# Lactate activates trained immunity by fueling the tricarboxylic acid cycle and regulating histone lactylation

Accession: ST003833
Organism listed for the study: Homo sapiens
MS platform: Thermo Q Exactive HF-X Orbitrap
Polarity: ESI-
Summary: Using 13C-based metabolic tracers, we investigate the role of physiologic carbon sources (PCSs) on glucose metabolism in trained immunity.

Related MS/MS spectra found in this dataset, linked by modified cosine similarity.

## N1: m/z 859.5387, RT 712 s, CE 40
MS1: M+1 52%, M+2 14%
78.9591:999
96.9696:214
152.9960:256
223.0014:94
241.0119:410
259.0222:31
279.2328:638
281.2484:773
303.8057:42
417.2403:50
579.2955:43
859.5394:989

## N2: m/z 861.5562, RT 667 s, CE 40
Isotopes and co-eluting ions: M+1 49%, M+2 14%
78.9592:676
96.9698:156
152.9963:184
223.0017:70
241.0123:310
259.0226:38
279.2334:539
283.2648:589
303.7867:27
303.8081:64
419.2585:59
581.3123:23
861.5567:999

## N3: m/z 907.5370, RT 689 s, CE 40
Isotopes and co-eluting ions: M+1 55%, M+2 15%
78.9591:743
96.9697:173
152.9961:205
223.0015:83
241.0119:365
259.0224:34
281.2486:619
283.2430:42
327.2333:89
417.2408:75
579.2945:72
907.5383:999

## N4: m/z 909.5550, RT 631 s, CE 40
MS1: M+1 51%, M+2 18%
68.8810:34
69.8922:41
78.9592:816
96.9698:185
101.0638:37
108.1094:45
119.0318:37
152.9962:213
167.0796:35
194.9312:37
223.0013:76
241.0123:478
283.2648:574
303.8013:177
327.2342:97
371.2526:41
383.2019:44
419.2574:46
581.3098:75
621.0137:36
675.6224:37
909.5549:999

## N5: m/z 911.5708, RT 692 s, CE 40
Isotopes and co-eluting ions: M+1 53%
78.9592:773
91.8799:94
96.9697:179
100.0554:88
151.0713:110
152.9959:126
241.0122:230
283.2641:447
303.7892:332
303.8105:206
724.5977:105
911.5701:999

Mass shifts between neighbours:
N1 to N2: +2.0175, +H2
N2 to N4: +47.9988, +C4
N2 to N5: +50.0146, +C4H2
N1 to N3: +47.9983, +C4

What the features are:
N2: Assigned ions: 283.2648 C18H35O2-, 279.2334 C18H31O2-, 241.0123 C6H10O8P-, 152.9963 C3H6O5P-, 96.9698 H2O4P-, 78.9592 O3P-. Head-group and chain ions give phosphatidylinositol: PI 18:0_18:2, C45H83O13P, [M-H]-.
N1: Peaks explained: 281.2484 C18H33O2-, 78.9591 O3P-. [M-H]- of PI 18:1_18:2, C45H81O13P (rule-based lipid annotation).
N4: Lipid: PI 18:0_22:6 (C49H83O13P, [M-H]-). Double-bond positions are not determined.
N5: Likely formula C49H85O13P ([M-H]-, ion C49H84O13P-).
N3: Head-group and chain ions give phosphatidylinositol: PI 18:1_22:6, C49H81O13P, [M-H]-.
